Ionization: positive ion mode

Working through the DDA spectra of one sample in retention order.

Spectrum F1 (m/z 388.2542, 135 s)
dominant (over 30%) at m/z 371.228 [C16H35O9+ (loss of NH3)].
intermediate (5 to 30%) at m/z 133.086 [C6H13O3+]	89.059 [C4H9O2+]	177.110	388.252 [precursor]	372.233.
minor (up to 5%) at m/z 283.173	221.138	327.201	265.165	134.087	107.070.
Interpretation: C16H34O9, seen as [M+NH4]+; assigned to Octaethylene glycol, OCCOCCOCCOCCOCCOCCOCCOCCO. Class: Organooxygen compounds.
Ranked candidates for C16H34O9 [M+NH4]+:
  Octaethylene glycol, OCCOCCOCCOCCOCCOCCOCCOCCO (0.90)
  something else (0.10)

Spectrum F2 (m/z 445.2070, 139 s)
dominant (over 30%) at m/z 265.144 [C15H21O4+].
intermediate (5 to 30%) at m/z 247.132 [C15H19O3+]	266.146	193.085 [C11H13O3+].
minor (up to 5%) at m/z 187.112 [C13H15O+]	217.122 [C14H17O2+]	159.080 [C11H11O+]	111.043 [C6H7O2+]	159.116 [C12H15+]	199.110 [C14H15O+]	248.139	211.109	229.121 [C15H17O2+]	145.100 [C11H13+]	189.090 [C12H13O2+]	235.132	131.084.
Interpretation: [M+H]+ of C21H32O10; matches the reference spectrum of CC(C=CC1(O)C2(C)COC1(C)CC(OC1OC(CO)C(O)C(O)C1O)C2)=CC(=O)O. Stereochemistry is not determined. Class: Prenol lipids.

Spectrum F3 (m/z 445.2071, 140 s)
dominant (over 30%) at m/z 265.143 [C15H21O4+].
intermediate (5 to 30%) at m/z 247.132 [C15H19O3+]	266.146	193.086 [C11H13O3+].
minor (up to 5%) at m/z 175.075	229.123	217.123	159.079	187.110 [C13H15O+]	199.111 [C14H15O+]	111.043 [C6H7O2+]	235.133	119.085	248.136.
Interpretation: C21H32O10, [M+H]+, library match (level 2). SMILES OC1C(O)C(CO)OC(OC2CC3(C)COC(C)(C2)C3(O)C=CC(C)=CC(=O)O)C1O Isomers are not excluded. Belongs to Lipids and lipid-like molecules / Prenol lipids.

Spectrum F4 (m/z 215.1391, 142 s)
dominant (over 30%) at m/z 215.139 [precursor]	172.133 [C9H18NO2+ (loss of HNCO)]	154.122 [C9H16NO+ (loss of CH3NO2)].
intermediate (5 to 30%) at m/z 155.106 [C9H15O2+ (loss of CH4N2O)]	137.096 [C9H13O+ (loss of CH6N2O2)]	197.129.
minor (up to 5%) at m/z 109.099	85.039 [C3H5N2O+]	156.113	197.090	173.132	95.084	100.040	81.071	95.049	134.094	180.104	172.093.
Interpretation: Composition C10H19N2O3+; not identified further.

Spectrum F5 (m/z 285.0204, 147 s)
dominant (over 30%) at m/z 156.011 [C6H6NO2S+]	285.021 [precursor].
intermediate (5 to 30%) at m/z 108.044 [C6H6NO+]	157.014	283.150.
minor (up to 5%) at m/z 196.085	92.050 [C6H6N+]	130.017 [C4H5ClN3+]	158.009.
Interpretation: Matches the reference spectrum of Sulfachloropyridazine. Formula C10H9ClN4O2S, ion [M+H]+, structure c1cc(Cl)nnc1NS(=O)(=O)c1ccc(N)cc1. Alternative with the same formula: Sulfaclozine (Nc1ccc(S(=O)(=O)Nc2cncc(Cl)n2)cc1). (Benzenoids > Benzene and substituted derivatives)

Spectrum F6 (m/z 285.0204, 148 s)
dominant (over 30%) at m/z 156.011 [C6H6NO2S+]	285.020 [precursor].
intermediate (5 to 30%) at m/z 108.044 [C6H6NO+]	157.014.
minor (up to 5%) at m/z 92.050 [C6H6N+]	283.151	130.016.
Interpretation: C10H9ClN4O2S, seen as [M+H]+; assigned to Sulfachloropyridazine, Nc1ccc(S(=O)(=O)Nc2ccc(Cl)nn2)cc1. Class: Benzene and substituted derivatives.
Ranked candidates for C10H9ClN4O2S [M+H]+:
  Sulfachloropyridazine, Nc1ccc(S(=O)(=O)Nc2ccc(Cl)nn2)cc1 (0.91)
  Sulfaclozine, Nc1ccc(S(=O)(=O)Nc2cncc(Cl)n2)cc1 (0.04)
  something else (0.05)

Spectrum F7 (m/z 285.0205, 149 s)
dominant (over 30%) at m/z 156.011 [C6H6NO2S+]	285.020 [precursor].
intermediate (5 to 30%) at m/z 108.044 [C6H6NO+]	157.015.
minor (up to 5%) at m/z 92.049	283.151	158.007.
Interpretation: C10H9ClN4O2S, seen as [M+H]+; assigned to Sulfachloropyridazine, Nc1ccc(S(=O)(=O)Nc2ccc(Cl)nn2)cc1. Class: Benzene and substituted derivatives.
Ranked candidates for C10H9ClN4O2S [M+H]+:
  Sulfachloropyridazine, Nc1ccc(S(=O)(=O)Nc2ccc(Cl)nn2)cc1 (0.91)
  Sulfaclozine, Nc1ccc(S(=O)(=O)Nc2cncc(Cl)n2)cc1 (0.04)
  something else (0.05)

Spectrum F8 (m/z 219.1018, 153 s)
dominant (over 30%) at m/z 219.101 [precursor].
intermediate (5 to 30%) at m/z 131.085 [C10H11+ (loss of C3H4O3)]	189.090 [C12H13O2+ (loss of CH2O)]	129.069 [C10H9+ (loss of C3H6O3)]	157.064 [C11H9O+ (loss of C2H6O2)]	201.090 [C13H13O2+ (loss of H2O)]	159.080 [C11H11O+ (loss of C2H4O2)]	174.070	158.072 [C11H10O+•]	141.071	186.061	190.094.
minor (up to 5%) at m/z 145.061	113.098	131.048 [C9H7O+ (loss of C4H8O2)]	137.061	130.074	188.079.
Interpretation: Composition C13H15O3+; not identified further.
